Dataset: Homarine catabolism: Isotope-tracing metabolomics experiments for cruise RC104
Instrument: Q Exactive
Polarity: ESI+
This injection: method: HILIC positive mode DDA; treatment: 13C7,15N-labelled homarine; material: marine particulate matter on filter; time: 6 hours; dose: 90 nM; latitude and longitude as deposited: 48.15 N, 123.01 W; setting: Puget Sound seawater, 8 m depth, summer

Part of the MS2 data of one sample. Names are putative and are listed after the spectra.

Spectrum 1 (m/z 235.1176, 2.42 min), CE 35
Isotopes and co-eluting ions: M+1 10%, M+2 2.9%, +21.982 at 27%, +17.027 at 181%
173.0810,100 [C8H13O4+] / 217.1072,70 [C10H17O5+] / 111.0445,53 [C6H7O2+] / 155.0704,47 [C8H11O3+] / 101.0602,41 [C5H9O2+] / 129.0548,30 [C6H9O3+] / 83.0498,20 [C5H7O+] / 147.0654,12 [C6H11O4+] / 55.0551,10 [C4H7+] / 89.0604,10 [C4H9O2+] / 107.0707,8 [C4H11O3+] / 199.0969,7 [C10H15O4+] / 220.8827,3 / 127.0755,3 / 123.0442,2 / 59.0499,2 / 87.0447,2 / 113.0604,1 / 128.9536,1 / 232.8541,1
Spectrum 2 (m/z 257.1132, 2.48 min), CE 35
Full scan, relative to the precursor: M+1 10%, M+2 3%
257.1136,100 [precursor] / 169.0973,64 [C8H13N2O2+] / 225.0871,52 [C10H13N2O4+] / 171.0766,39 [C7H11N2O3+] / 151.0868,20 [C8H11N2O+] / 111.0557,12 [C5H7N2O+] / 207.0767,10 [C10H11N2O3+] / 133.0763,10 [C8H9N2+] / 95.0610,8 [C5H7N2+] / 161.0713,7 [C9H9N2O+] / 190.0739,7 [C10H10N2O2+•] / 96.0688,6 / 195.0764,6 [C9H11N2O3+] / 197.0920,6 [C9H13N2O3+] / 134.0840,4 / 179.0819,4 [C9H11N2O2+] / 138.0789,4 / 71.0611,4 [C3H7N2+] / 178.0740,4 / 121.0762,3 [C7H9N2+] / 123.0921,3 [C7H11N2+] / 112.0636,3 / 149.0712,3 [C8H9N2O+] / 81.0706,3 [C6H9+] / 162.0791,3 / 125.0714,3 [C6H9N2O+] / 219.8408,3 / 239.1034,3
Spectrum 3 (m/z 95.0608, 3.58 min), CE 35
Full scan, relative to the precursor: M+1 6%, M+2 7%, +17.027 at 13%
95.0608,100 [precursor] / 54.0347,17 [C3H4N+] / 68.0502,11 [C4H6N+] / 67.0550,9 / 53.9983,5 / 86.0117,4 / 67.0170,4 / 53.0394,4 [C4H5+] / 70.8948,4
Spectrum 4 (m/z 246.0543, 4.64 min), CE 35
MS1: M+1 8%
246.0543,100 [precursor] / 200.0490,43 [C7H10N3O2S+] / 138.1027,25 [C7H12N3+] / 95.0609,21 [C5H7N2+] / 111.0556,11 [C5H7N2O+] / 97.0766,4 [C5H9N2+] / 88.0399,3 [C3H6NO2+] / 73.9562,3 / 152.0818,3 [C7H10N3O+] / 59.0610,3 [C2H7N2+] / 94.0294,3 [C5H4NO+] / 135.0789,3 / 54.0347,3 [C3H4N+] / 85.0403,3 [C3H5N2O+] / 68.0341,2 / 159.0223,2 [C5H7N2O2S+] / 172.7858,2 / 70.9064,2 / 230.9236,2 / 73.9584,2 / 88.0764,2 [C4H10NO+] / 128.0405,2
Spectrum 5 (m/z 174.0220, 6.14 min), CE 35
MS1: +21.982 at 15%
174.0221,100 [precursor] / 125.0474,3 [C6H7NO2+•] / 93.0579,3 [C6H7N+•] / 110.0605,3 [C6H8NO+] / 128.1312,1 / 94.0656,1 [C6H8N+]
Spectrum 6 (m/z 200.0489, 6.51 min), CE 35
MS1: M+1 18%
127.0327,100 [C5H7N2S+] / 200.0490,27 [precursor] / 81.0705,2 / 70.9201,1 / 128.1455,1 / 57.0707,1 / 156.8282,1 / 51.8964,1
Spectrum 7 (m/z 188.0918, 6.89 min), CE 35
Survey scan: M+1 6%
188.0918,100 [precursor] / 152.0706,18 [C8H10NO2+] / 140.0707,12 [C7H10NO2+] / 110.0604,10 [C6H8NO+] / 142.0863,9 [C7H12NO2+] / 170.0812,6 [C8H12NO3+] / 165.0084,4 / 62.9825,3 / 124.0760,3 [C7H10NO+] / 114.0554,3 [C5H8NO2+] / 111.0682,3 / 88.0762,3 [C4H10NO+] / 92.0500,2 [C6H6N+] / 86.0606,2 [C4H8NO+] / 84.0450,2 [C4H6NO+] / 128.9537,1 / 82.0658,1 [C5H8N+] / 94.0656,1 [C6H8N+] / 173.0681,1 / 125.0474,1 / 146.9980,1 / 96.0448,1 [C5H6NO+] / 138.0550,1 [C7H8NO2+] / 137.0472,1 / 123.9823,1 / 120.0446,1 [C7H6NO+] / 80.0501,1 [C5H6N+] / 101.0236,1 [C4H5O3+]
Spectrum 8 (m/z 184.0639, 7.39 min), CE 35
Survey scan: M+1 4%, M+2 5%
104.1075,100 [C5H14NO+] / 184.0640,90 [precursor] / 86.0971,4 / 60.0816,2 / 155.9815,2 / 137.9710,2 / 101.9504,1
Spectrum 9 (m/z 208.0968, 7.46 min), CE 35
148.0760,100 [C9H10NO+] / 208.0974,90 [precursor] / 152.1072,84 [C9H14NO+] / 194.0814,73 [C10H12NO3+] / 120.0812,45 [C8H10N+] / 180.1021,41 [C10H14NO2+] / 176.0710,25 [C10H10NO2+] / 96.0812,21 [C6H10N+] / 185.0775,21 / 144.0659,20 [C6H10NO3+] / 135.0805,19 [C9H11O+] / 93.0706,17 [C7H9+] / 100.0249,16 / 180.0722,16 / 103.0547,14 [C8H7+] / 191.1542,13 / 203.0877,11 / 149.0599,11 [C9H9O2+] / 67.9649,11 / 179.0818,11 / 122.9700,11 / 139.0516,10 / 191.1175,10 / 79.0549,10 [C6H7+] / 185.0435,10 / 70.0659,9 [C4H8N+] / 91.0547,9 [C7H7+] / 80.0500,9 [C5H6N+]
Spectrum 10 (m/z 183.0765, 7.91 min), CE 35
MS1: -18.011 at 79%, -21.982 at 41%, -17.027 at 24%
183.0766,100 [precursor] / 138.0789,64 [C7H10N2O+•] / 98.0606,60 [C5H8NO+] / 155.0816,46 [C7H11N2O2+] / 110.0717,20 / 141.0660,20 [C6H9N2O2+] / 166.1339,12 / 165.0662,12 [C8H9N2O2+] / 57.0343,10 [C3H5O+] / 137.0712,8 [C7H9N2O+] / 139.0867,7 [C7H11N2O+] / 70.0658,7 [C4H8N+] / 178.0388,6 / 82.0658,5 [C5H8N+] / 111.0919,5 [C6H11N2+] / 125.0710,5 [C6H9N2O+] / 155.0071,4 / 111.0557,4 [C5H7N2O+] / 56.9656,3 / 136.9965,3 / 80.0502,2 / 178.0233,2 / 108.0449,2 / 157.9691,2 / 165.0910,2 / 52.0391,1
Spectrum 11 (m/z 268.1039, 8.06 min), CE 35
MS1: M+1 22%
152.0568,100 [C5H6N5O+] / 128.9537,19 / 136.0621,9 [C5H6N5+] / 137.0457,5 [C5H5N4O+] / 113.1077,5 / 208.1808,5 / 117.0552,4 [C5H9O3+] / 144.9271,4 / 81.0703,4 / 237.8547,4 / 223.1295,3 / 65.9407,3
Spectrum 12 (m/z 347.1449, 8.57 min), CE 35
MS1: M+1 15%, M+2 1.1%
347.1450,100 [precursor] / 288.1317,10 [C12H20N2O6+•] / 269.1133,8 [C12H17N2O5+] / 314.1109,4 [C13H18N2O7+•] / 244.1055,4 [C10H16N2O5+•] / 229.1185,4 [C10H17N2O4+] / 257.1135,4 [C11H17N2O5+] / 255.0977,4 [C11H15N2O5+] / 228.1107,4 [C10H16N2O4+•] / 184.0845,3 [C8H12N2O3+•] / 197.0923,2 [C9H13N2O3+] / 317.1344,2 / 270.1211,2 [C12H18N2O5+•] / 279.0977,2 [C13H15N2O5+] / 332.1213,2 / 296.1005,1 [C13H16N2O6+•] / 213.0874,1 [C9H13N2O4+] / 245.0896,1 [C10H15NO6+•] / 268.1056,1 [C12H16N2O5+•] / 185.0924,1 [C8H13N2O3+] / 152.0709,1 [C8H10NO2+] / 258.1213,1 [C11H18N2O5+•] / 217.7557,1 / 209.0920,1 [C10H13N2O3+] / 210.0999,1 / 227.1029,1 [C10H15N2O4+] / 239.1031,1 [C11H15N2O4+] / 214.0709,1 [C9H12NO5+]
Spectrum 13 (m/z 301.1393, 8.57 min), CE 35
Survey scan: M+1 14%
301.1395,100 [precursor] / 257.0771,16 [C10H13N2O6+] / 213.0873,14 [C9H13N2O4+] / 286.1161,11 [C12H18N2O6+•] / 209.0561,6 / 242.1263,5 [C11H18N2O4+•] / 165.0661,5 / 193.0975,3 / 163.0505,3 / 237.0871,3 / 253.1184,2 / 194.1053,1 / 238.0951,1 / 138.0552,1 [C7H8NO2+] / 239.0666,1 / 191.0817,1 / 255.0978,1 [C11H15N2O5+] / 227.1023,1 / 254.9451,1 / 179.0816,1 [C9H11N2O2+] / 240.1109,1 / 128.9537,1 / 207.1133,1 / 180.0655,1 / 152.0710,1 / 162.0550,1 / 265.1184,1 / 126.0553,1
Spectrum 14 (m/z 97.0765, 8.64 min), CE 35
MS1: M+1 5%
97.0766,100 [precursor] / 56.0503,3 [C3H6N+] / 70.0659,1 [C4H8N+]
Spectrum 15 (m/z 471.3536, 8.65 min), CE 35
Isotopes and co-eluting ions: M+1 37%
471.3545,100 [precursor] / 100.1126,21 [C6H14N+] / 114.0916,20 [C6H12NO+] / 228.1594,13 [C12H22NO3+] / 210.1485,12 [C10H18N4O+•] / 209.1650,12 [C12H21N2O+] / 245.1862,9 [C12H25N2O3+] / 358.2710,8 [C18H36N3O4+] / 453.3450,7 [C24H45N4O4+] / 182.1540,6 [C11H20NO+] / 341.2441,6 [C18H33N2O4+] / 227.1760,5 [C12H23N2O2+] / 226.9895,4 / 149.9366,4 / 227.0018,4 / 170.1493,4 / 128.9531,4 / 66.0248,4 / 337.8383,3 / 220.2607,3 / 296.1716,3 / 131.0314,3 / 108.8721,3
Spectrum 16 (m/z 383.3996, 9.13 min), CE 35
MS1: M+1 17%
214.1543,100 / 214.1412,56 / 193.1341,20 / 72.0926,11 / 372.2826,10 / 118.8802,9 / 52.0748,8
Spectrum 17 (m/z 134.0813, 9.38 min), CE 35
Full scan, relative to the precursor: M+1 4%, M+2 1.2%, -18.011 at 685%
88.0763,100 [C4H10NO+] / 116.0709,86 [C5H10NO2+] / 134.0813,69 [precursor] / 74.0608,30 [C3H8NO+] / 98.0605,28 [C5H8NO+] / 72.0815,19 [C4H10N+] / 70.0660,5 [C4H8N+] / 58.0659,2 / 57.0580,2 / 77.9911,1 / 106.0776,1
Spectrum 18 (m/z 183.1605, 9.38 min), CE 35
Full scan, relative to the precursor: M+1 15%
110.0717,100 [C5H8N3+] / 166.1341,51 [C9H16N3+] / 155.0069,32 / 136.9965,22 / 183.1600,20 [precursor] / 178.0230,15 / 165.0662,13 / 160.0126,8 / 147.0553,6 / 178.0387,6 / 155.1065,4 / 101.9951,3 / 81.0705,3 / 56.9656,3 / 135.9919,3 / 72.0886,3 / 95.0862,3 / 62.0733,3 / 87.0956,2
Spectrum 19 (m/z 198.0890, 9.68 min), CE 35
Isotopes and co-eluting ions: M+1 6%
198.0892,100 [precursor] / 139.0157,77 [C3H8O4P+] / 86.0971,59 [C5H12N+] / 60.0816,12 [C3H10N+] / 184.0737,6 [C5H15NO4P+] / 113.0003,5 [CH6O4P+] / 71.0738,3 / 151.9777,2 / 104.1075,1 / 150.9768,1 / 133.9673,1
Spectrum 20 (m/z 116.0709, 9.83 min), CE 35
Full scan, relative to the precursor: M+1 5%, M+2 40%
70.0659,100 [C4H8N+] / 116.0710,33 [precursor] / 74.9316,1
Spectrum 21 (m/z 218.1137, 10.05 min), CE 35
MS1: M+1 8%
147.0765,100 [C5H11N2O3+] / 130.0501,81 [C5H8NO3+ (piece *C(CCC(N)=O)C(=O)O)] / 218.1137,32 [precursor] / 201.0872,26 [C8H13N2O4+] / 84.0451,23 [C4H6NO+] / 184.0607,21 / 89.0716,17 [C3H9N2O+] / 183.0765,6 [C8H11N2O3+] / 101.0714,6 [C4H9N2O+] / 200.1029,5 / 201.1236,5 / 166.0498,3 / 173.0924,2 [C7H13N2O3+] / 114.0554,2 / 102.0554,2 / 60.0816,1 / 155.0816,1 / 90.0554,1
Spectrum 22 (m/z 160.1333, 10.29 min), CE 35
160.1333,100 [precursor] / 101.0602,31 [C5H9O2+] / 60.0816,18 [C3H10N+] / 88.0763,16 [C4H10NO+] / 95.0497,10 / 76.9287,7 / 55.0551,6 [C4H7+] / 83.0499,6 [C5H7O+] / 142.9965,5 / 105.0453,3 / 100.0761,2 [C5H10NO+] / 73.0290,2 [C3H5O2+] / 72.0813,2 [C4H10N+] / 144.0655,1 / 59.0499,1 [C3H7O+] / 118.8806,1 / 98.0605,1 / 78.9244,1

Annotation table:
1 (235.1176): The ion is C10H19O6+.
2 (257.1132): The ion is C11H17N2O5+. Confidence 0.93.
3 (95.0608): The ion is C5H7N2+. Confidence 0.94.
4 (246.0543): Formula C8H11N3O4S ([M+H]+), rings plus double bonds: 5. No structure assigned.
5 (174.0220): C6H8NO3S+; most likely C6H7NO3S as [M+H]+. No structure assigned. Confidence 0.98.
Possible structures (probability): 6-methylpyridine-3-sulfonic acid, Cc1ccc(S(=O)(=O)O)cn1 as [M+H]+: 10% | Metanilic acid, Nc1cccc(S(=O)(=O)O)c1 as [M+H]+: 8% | Sulfanilic acid, Nc1ccc(S(=O)(=O)O)cc1 as [M+H]+: 6% | 1-methylpyridin-1-ium-4-sulfonic acid, C[n+]1ccc(S(=O)(=O)O)cc1 as [M]+: 4% | other: 72%
6 (200.0489): Tentative composition C7H10N3O2S+.
7 (188.0918): C8H14NO4+; most likely C8H13NO4 as [M+H]+. No structure assigned.
Possible structures for C8H13NO4 [M+H]+ (probability): COC1=C(N)CC(O)(CO)CC1=O: 48% | other: 52%
8 (184.0639): The ion is C5H14NO4S+. Likely class: Organic sulfuric acids and derivatives.
9 (208.0968): The ion is C11H14NO3+.
10 (183.0765): The ion is C8H11N2O3+. Confidence 0.98.
11 (268.1039): C10H14N5O4+; most likely C10H13N5O4 as [M+H]+. No structure assigned. Confidence 0.94.
Possible structures for C10H13N5O4 [M+H]+ (probability): 2'-Deoxyguanosine, N=c1nc(O)c2ncn(C3CC(O)C(CO)O3)c2[nH]1: 20% | Nc1nc(=O)c2ncn(C3OC(CO)CC3O)c2[nH]1: 3% | other: 77%
12 (347.1449): C14H23N2O8+; most likely C14H22N2O8 as [M+H]+. No structure assigned. Likely class: Carboxylic acids and derivatives.
Possible structures for C14H22N2O8 [M+H]+ (probability): Porphyra-334, COC1=C(NC(C(=O)O)C(C)O)CC(O)(CO)CC1=NCC(=O)O: 12% | other: 88%
13 (301.1393): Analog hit: Palythene | CC=CNC1=C(OC)C(=NCC(=O)O)CC(O)(CO)C1 | [M+H]+ | delta +15.9949 | +O. So [M+H]+ of C13H20N2O6. The formula is firmer than the structure.
14 (97.0765): The ion is C5H9N2+.
15 (471.3536): C24H47N4O5+; most likely C24H46N4O5 as [M+H]+. No structure assigned. Likely class: Fatty Acyls. Confidence 0.92.
16 (383.3996): No annotation.
17 (134.0813): C5H12NO3+; most likely C5H11NO3 as [M+H]+. No structure assigned. Confidence 0.98.
Possible structures for C5H11NO3 [M+H]+ (probability): 2-Amino-4-hydroxy-3-methylbutanoic acid, CC(CO)C(N)C(=O)O: 6% | CC(C)(O)C(N)C(=O)O: 6% | CCC(O)C(N)C(=O)O: 4% | other: 84%
18 (183.1605): The ion is C9H19N4+. Confidence 0.96.
19 (198.0890): The ion is C6H17NO4P+. Confidence 1.00.
20 (116.0709): The ion is C5H10NO2+. Likely class: Carboxylic acids and derivatives. Confidence 0.96.
Possible structures for C5H9NO2 [M+H]+ (probability): Proline, O=C(O)C1CCCN1: 36% | other: 64%
21 (218.1137): Alanyl-l-glutamine, C8H15N3O4, [M+H]+, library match (level 2). SMILES C(CCC(N)=O)(NC(=O)C(C)N)C(=O)O
22 (160.1333): The ion is C8H18NO2+.
